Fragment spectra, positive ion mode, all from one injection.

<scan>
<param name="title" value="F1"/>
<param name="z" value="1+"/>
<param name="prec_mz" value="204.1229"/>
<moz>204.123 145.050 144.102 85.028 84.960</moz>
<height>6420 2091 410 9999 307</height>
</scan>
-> Ion formula C9H18NO4+; adduct and structure open. RT = 20 s.
Fragment ions: 204.123: precursor; 145.050: C6H9O4+ (C3H9N lost); 144.102: C7H14NO2+ (C2H4O2 lost); 85.028: C4H5O2+

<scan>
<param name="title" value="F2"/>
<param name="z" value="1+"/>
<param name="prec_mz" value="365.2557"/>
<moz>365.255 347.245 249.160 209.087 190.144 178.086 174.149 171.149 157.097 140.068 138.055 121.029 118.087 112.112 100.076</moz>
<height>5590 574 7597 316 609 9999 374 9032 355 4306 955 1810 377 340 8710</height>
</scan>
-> C19H33N4O3+; most likely C19H32N4O3 as [M+H]+. No structure assigned. RT = 27 s.
Fragment ions: 365.255: precursor; 347.245: C19H31N4O2+ (H2O lost); 249.160: C14H21N2O2+; 190.144: C9H20NO3+; 178.086: C10H12NO2+; 171.149: C9H19N2O+; 138.055: C7H8NO2+; 121.029: C7H5O2+; 100.076: C5H10NO+
Candidates for C19H32N4O3 [M+H]+, with the chance of each: CC(=O)NCCCNCCCCNCCCNC(=O)c1ccc(O)cc1 (in silico): 0.23; other: 0.77

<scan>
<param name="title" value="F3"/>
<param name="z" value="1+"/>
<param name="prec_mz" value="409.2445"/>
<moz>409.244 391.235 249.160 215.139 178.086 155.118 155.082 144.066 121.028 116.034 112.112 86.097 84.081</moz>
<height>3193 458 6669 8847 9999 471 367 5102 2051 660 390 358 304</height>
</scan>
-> C20H33N4O5+; most likely C20H32N4O5 as [M+H]+. No structure assigned. RT = 29 s.
Fragment ions: 409.244: precursor; 391.235: C20H31N4O4+ (H2O lost); 249.160: C14H21N2O2+; 215.139: C10H19N2O3+; 178.086: C10H12NO2+; 155.118: C8H15N2O+; 144.066: C6H10NO3+; 121.028: C7H5O2+; 116.034: C4H6NO3+

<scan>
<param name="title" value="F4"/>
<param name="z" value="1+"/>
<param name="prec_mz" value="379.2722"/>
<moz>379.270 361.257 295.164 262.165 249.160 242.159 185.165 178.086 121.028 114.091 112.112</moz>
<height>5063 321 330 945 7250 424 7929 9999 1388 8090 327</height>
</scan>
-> C20H35N4O3+; most likely C20H34N4O3 as [M+H]+. No structure assigned. Class: Benzene and substituted derivatives. RT = 29 s.
Fragment ions: 379.270: precursor; 249.160: C14H21N2O2+; 185.165: C10H21N2O+; 178.086: C10H12NO2+; 121.028: C7H5O2+; 114.091: C6H12NO+
Candidates for C20H34N4O3 [M+H]+, with the chance of each: CCC(=O)NCCCNCCCCNCCCNC(=O)c1ccc(O)cc1 (in silico): 0.18; other: 0.82

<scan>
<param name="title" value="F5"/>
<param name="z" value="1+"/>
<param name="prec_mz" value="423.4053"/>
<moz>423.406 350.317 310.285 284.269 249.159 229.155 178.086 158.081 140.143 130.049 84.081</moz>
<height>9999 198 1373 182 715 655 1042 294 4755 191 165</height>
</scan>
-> C25H51N4O+; most likely C25H50N4O as [M+H]+. No structure assigned. RT = 32 s.
Fragment ions: 423.406: precursor; 350.317: C21H40N3O+ (C4H11N lost); 310.285: C18H36N3O+; 140.143: C9H18N+
Candidates for C25H50N4O [M+H]+, with the chance of each: CC1(C)CC(NCCCCCCN(C=O)C2CC(C)(C)NC(C)(C)C2)CC(C)(C)N1: 0.06; 2,7-bis[(2,2,6,6-tetramethylpiperidin-4-yl)amino]heptanal, CC1(C)CC(NCCCCCC(C=O)NC2CC(C)(C)NC(C)(C)C2)CC(C)(C)N1: 0.05; other: 0.89

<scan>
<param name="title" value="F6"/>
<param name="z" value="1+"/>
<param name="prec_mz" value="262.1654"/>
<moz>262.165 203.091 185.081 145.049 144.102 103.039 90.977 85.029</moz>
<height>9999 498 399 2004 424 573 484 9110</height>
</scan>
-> Lipid: CAR 5:0;O (C12H23NO5, [M+H]+). Only the carbons, unsaturation and extra oxygens of the chain are known. RT = 32 s.
Fragment ions: 262.165: precursor; 203.091: C9H15O5+ (C3H9N lost); 185.081: C9H13O4+ (C3H11NO lost); 145.049: C6H9O4+; 144.102: C7H14NO2+; 103.039: C4H7O3+; 85.029: C4H5O2+

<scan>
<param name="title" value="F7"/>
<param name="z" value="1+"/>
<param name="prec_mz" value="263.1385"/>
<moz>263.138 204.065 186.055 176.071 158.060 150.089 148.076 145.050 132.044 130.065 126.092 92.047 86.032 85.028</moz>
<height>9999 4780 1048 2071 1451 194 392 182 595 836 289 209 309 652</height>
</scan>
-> Ion formula C14H19N2O3+; adduct and structure open. RT = 34 s.
Fragment ions: 263.138: precursor; 204.065: C11H10NO3+ (C3H9N lost); 186.055: C11H8NO2+ (C3H11NO lost); 176.071: C10H10NO2+ (C4H9NO lost); 158.060: C10H8NO+; 148.076: C9H10NO+; 132.044: C8H6NO+; 130.065: C9H8N+; 126.092: C7H12NO+; 85.028: C4H5O2+

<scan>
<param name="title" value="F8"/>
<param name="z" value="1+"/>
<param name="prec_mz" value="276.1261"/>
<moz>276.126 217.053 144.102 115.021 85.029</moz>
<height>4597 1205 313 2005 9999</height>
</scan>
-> Ion formula probably C12H22NO4S+. RT = 37 s.
Fragment ions: 276.126: precursor; 217.053: C9H13O4S+ (C3H9N lost); 115.021: C5H7OS+; 85.029: C4H5O2+

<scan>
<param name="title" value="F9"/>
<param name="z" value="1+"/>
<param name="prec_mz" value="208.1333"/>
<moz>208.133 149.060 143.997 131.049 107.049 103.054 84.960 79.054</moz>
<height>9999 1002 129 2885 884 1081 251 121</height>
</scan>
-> Ion formula C12H18NO2+; adduct and structure open. RT = 39 s.
Fragment ions: 208.133: precursor; 149.060: C9H9O2+ (C3H9N lost); 131.049: C9H7O+ (C3H11NO lost); 107.049: C7H7O+; 103.054: C8H7+; 79.054: C6H7+

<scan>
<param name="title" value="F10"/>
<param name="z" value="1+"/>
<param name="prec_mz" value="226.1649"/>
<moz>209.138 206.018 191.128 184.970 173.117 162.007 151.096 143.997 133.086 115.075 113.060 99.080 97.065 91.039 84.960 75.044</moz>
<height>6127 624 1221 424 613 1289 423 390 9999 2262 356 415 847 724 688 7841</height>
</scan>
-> C9H24NO5+; most likely C9H20O5 as [M+NH4]+. No structure assigned. Class: Glycerolipids. RT = 43 s.
Fragment ions: 209.138: C9H21O5+ (NH3 lost); 191.128: C9H19O4+ (H2O + NH3 lost); 173.117: C9H17O3+ (2 H2O + NH3 lost); 151.096: C6H15O4+ (C3H9NO lost); 133.086: C6H13O3+ (C3H11NO2 lost); 115.075: C6H11O2+; 99.080: C6H11O+; 97.065: C6H9O+; 91.039: C3H7O3+; 75.044: C3H7O2+
Candidates for C9H20O5 [M+NH4]+, with the chance of each: 3-[2-(2-hydroxypropoxy)propoxy]propane-1,2-diol, CC(O)COC(C)COCC(O)CO: 0.15; 1,3-bis(2-hydroxypropoxy)propan-2-ol, CC(O)COCC(O)COCC(C)O: 0.11; 2,3-bis(2-hydroxypropoxy)propan-1-ol, CC(O)COCC(CO)OCC(C)O: 0.05; other: 0.69

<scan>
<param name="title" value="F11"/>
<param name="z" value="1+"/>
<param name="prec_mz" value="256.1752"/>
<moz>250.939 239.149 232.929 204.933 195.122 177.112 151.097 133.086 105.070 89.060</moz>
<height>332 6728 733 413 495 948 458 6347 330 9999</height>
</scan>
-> C10H22O6, seen as [M+NH4]+; assigned to pentaethylene glycol, OCCOCCOCCOCCOCCO. Class: Organooxygen compounds. RT = 46 s.
Fragment ions: 239.149: C10H23O6+ (NH3 lost); 195.122: C8H19O5+ (C2H7NO lost); 177.112: C8H17O4+ (C2H9NO2 lost); 151.097: C6H15O4+; 133.086: C6H13O3+; 89.060: C4H9O2+
Candidates for C10H22O6 [M+NH4]+, with the chance of each: pentaethylene glycol, OCCOCCOCCOCCOCCO: 0.90; other: 0.10

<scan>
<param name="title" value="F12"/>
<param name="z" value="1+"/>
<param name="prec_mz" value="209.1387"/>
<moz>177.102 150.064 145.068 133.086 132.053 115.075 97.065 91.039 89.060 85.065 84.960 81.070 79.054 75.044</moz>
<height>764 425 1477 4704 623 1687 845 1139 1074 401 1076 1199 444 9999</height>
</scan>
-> C9H21O5+; most likely C9H20O5 as [M+H]+. No structure assigned. Class: Glycerolipids. RT = 55 s.
Fragment ions: 133.086: C6H13O3+ (C3H8O2 lost); 115.075: C6H11O2+ (C3H10O3 lost); 97.065: C6H9O+; 91.039: C3H7O3+; 89.060: C4H9O2+; 85.065: C5H9O+; 81.070: C6H9+; 79.054: C6H7+; 75.044: C3H7O2+
Candidates for C9H20O5 [M+H]+, with the chance of each: 3-[2-(2-hydroxypropoxy)propoxy]propane-1,2-diol, CC(O)COC(C)COCC(O)CO: 0.34; 2,3-bis(2-hydroxypropoxy)propan-1-ol, CC(O)COCC(CO)OCC(C)O: 0.05; CC(O)COCC(C)OCC(O)CO (in silico): 0.03; 1,3-bis(2-hydroxypropoxy)propan-2-ol, CC(O)COCC(O)COCC(C)O: 0.03; other: 0.55

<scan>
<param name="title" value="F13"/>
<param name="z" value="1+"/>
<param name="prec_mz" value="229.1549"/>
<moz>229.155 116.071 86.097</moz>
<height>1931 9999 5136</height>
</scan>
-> C11H21N2O3+; most likely C11H20N2O3 as [M+H]+. No structure assigned. RT = 66 s.
Fragment ions: 229.155: precursor; 116.071: C5H10NO2+; 86.097: C5H12N+
Candidates for C11H20N2O3 [M+H]+, with the chance of each: H-Ile-Pro-OH, CCC(C)C(N)C(=O)N1CCCC1C(=O)O: 0.29; Leucylproline, CC(C)CC(N)C(=O)N1CCCC1C(=O)O: 0.17; other: 0.54

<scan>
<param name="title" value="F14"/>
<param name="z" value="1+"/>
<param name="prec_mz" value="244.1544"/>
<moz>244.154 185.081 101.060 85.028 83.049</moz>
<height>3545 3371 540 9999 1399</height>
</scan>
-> Ion formula C12H22NO4+; adduct and structure open. RT = 85 s.
Fragment ions: 244.154: precursor; 185.081: C9H13O4+ (C3H9N lost); 101.060: C5H9O2+; 85.028: C4H5O2+; 83.049: C5H7O+

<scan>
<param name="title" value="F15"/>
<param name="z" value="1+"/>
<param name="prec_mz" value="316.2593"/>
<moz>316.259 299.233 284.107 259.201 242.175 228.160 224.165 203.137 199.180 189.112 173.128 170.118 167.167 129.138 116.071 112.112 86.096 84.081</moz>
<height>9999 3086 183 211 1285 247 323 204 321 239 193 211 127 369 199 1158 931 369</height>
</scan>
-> C16H34N3O3+; most likely C16H33N3O3 as [M+H]+. No structure assigned. RT = 90 s.
Fragment ions: 316.259: precursor; 299.233: C16H31N2O3+ (NH3 lost); 259.201: C13H27N2O3+ (C3H7N lost); 242.175: C13H24NO3+ (C3H10N2 lost); 228.160: C12H22NO3+ (C4H12N2 lost); 224.165: C13H22NO2+ (C3H12N2O lost); 199.180: C11H23N2O+; 173.128: C8H17N2O2+; 170.118: C9H16NO2+; 129.138: C7H17N2+; 116.071: C5H10NO2+; 112.112: C7H14N+; 86.096: C5H12N+; 84.081: C5H10N+
Candidates for C16H33N3O3 [M+H]+, with the chance of each: NCCCNCCCCNC(=O)CCCCCCCC(=O)O (in silico): 0.12; NCCCCNCCCNC(=O)CCCCCCCC(=O)O (in silico): 0.04; other: 0.84

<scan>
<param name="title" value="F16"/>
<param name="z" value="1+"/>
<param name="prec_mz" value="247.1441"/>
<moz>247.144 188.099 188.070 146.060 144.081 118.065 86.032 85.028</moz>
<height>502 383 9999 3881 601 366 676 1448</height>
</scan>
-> Ion formula C14H19N2O2+; adduct and structure open. RT = 93 s.
Fragment ions: 247.144: precursor; 188.070: C11H10NO2+ (C3H9N lost); 146.060: C9H8NO+; 144.081: C10H10N+; 85.028: C4H5O2+

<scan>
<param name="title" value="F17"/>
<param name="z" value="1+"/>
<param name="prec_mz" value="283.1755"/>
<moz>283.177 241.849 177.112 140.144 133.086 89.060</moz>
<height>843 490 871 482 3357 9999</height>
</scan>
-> C12H26O7, seen as [M+H]+; assigned to Hexaethylene glycol, OCCOCCOCCOCCOCCOCCO. Class: Organooxygen compounds. RT = 113 s.
Fragment ions: 283.177: precursor; 177.112: C8H17O4+; 133.086: C6H13O3+; 89.060: C4H9O2+
Candidates for C12H26O7 [M+H]+, with the chance of each: Hexaethylene glycol, OCCOCCOCCOCCOCCOCCO: 0.94; other: 0.06

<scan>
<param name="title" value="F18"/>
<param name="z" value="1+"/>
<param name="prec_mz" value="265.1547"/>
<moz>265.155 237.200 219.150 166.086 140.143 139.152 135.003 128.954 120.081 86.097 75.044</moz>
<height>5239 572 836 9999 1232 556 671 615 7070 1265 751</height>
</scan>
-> C14H21N2O3+; most likely C14H20N2O3 as [M+H]+. No structure assigned. RT = 120 s.
Fragment ions: 265.155: precursor; 219.150: C13H19N2O+ (CH2O2 lost); 166.086: C9H12NO2+ (C5H9NO lost); 140.143: C9H18N+; 120.081: C8H10N+; 86.097: C5H12N+; 75.044: C3H7O2+
Candidates for C14H20N2O3 [M+H]+, with the chance of each: Valylphenylalanine, CC(C)C(N)C(=O)NC(Cc1ccccc1)C(=O)O: 0.30; other: 0.70

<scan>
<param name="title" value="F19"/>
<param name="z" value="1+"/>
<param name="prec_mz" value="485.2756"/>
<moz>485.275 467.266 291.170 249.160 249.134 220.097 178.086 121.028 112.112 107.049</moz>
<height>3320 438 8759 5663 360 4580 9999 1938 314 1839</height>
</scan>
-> C26H37N4O5+; most likely C26H36N4O5 as [M+H]+. No structure assigned. RT = 121 s.
Fragment ions: 485.275: precursor; 467.266: C26H35N4O4+ (H2O lost); 291.170: C16H23N2O3+; 249.160: C14H21N2O2+; 220.097: C12H14NO3+; 178.086: C10H12NO2+; 121.028: C7H5O2+; 107.049: C7H7O+

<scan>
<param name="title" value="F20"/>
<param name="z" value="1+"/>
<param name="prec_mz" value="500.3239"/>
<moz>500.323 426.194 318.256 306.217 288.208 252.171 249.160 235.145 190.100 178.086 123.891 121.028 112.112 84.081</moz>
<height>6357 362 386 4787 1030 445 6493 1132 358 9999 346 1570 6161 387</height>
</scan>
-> C27H42N5O4+; most likely C27H41N5O4 as [M+H]+. No structure assigned. RT = 121 s.
Fragment ions: 500.323: precursor; 306.217: C17H28N3O2+; 252.171: C13H22N3O2+; 249.160: C14H21N2O2+; 235.145: C13H19N2O2+; 178.086: C10H12NO2+; 121.028: C7H5O2+; 112.112: C7H14N+
Candidates for C27H41N5O4 [M+H]+, with the chance of each: O=C(NCCCNCCCCNCCCNCCCNC(=O)c1ccc(O)cc1)c1ccc(O)cc1 (in silico): 0.12; other: 0.88

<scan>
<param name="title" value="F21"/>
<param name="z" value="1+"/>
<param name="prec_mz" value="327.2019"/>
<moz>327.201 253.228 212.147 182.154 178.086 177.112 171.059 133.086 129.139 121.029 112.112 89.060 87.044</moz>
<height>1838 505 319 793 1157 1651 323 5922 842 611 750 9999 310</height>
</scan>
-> C14H30O8, seen as [M+H]+; assigned to heptaethylene glycol, OCCOCCOCCOCCOCCOCCOCCO. Class: Organooxygen compounds. RT = 128 s.
Fragment ions: 327.201: precursor; 177.112: C8H17O4+; 133.086: C6H13O3+; 121.029: C7H5O2+; 89.060: C4H9O2+
Candidates for C14H30O8 [M+H]+, with the chance of each: heptaethylene glycol, OCCOCCOCCOCCOCCOCCOCCO: 0.94; other: 0.06

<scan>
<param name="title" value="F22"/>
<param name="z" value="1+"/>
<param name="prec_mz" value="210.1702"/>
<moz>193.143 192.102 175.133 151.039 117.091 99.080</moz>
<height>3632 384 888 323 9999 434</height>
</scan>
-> C9H24NO4+; most likely C9H20O4 as [M+NH4]+. No structure assigned. RT = 128 s.
Fragment ions: 193.143: C9H21O4+ (NH3 lost); 175.133: C9H19O3+ (H2O + NH3 lost); 117.091: C6H13O2+ (C3H11NO2 lost); 99.080: C6H11O+
Candidates for C9H20O4 [M+NH4]+, with the chance of each: 1-[2-(2-hydroxypropoxy)propoxy]propan-2-ol, CC(O)COCC(C)OCC(C)O: 0.12; 3-[3-(3-hydroxypropoxy)propoxy]propan-1-ol, OCCCOCCCOCCCO: 0.08; other: 0.80

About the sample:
Source: Tunicata
Mass spectrometer: 6545 Q-TOF LC/MS
Study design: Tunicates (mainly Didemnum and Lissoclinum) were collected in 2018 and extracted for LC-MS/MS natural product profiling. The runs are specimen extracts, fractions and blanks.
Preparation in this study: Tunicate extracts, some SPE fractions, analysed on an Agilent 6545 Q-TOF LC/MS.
Method: Agilent 6545 Q-TOF LC/MS
Material: tunicate
Title: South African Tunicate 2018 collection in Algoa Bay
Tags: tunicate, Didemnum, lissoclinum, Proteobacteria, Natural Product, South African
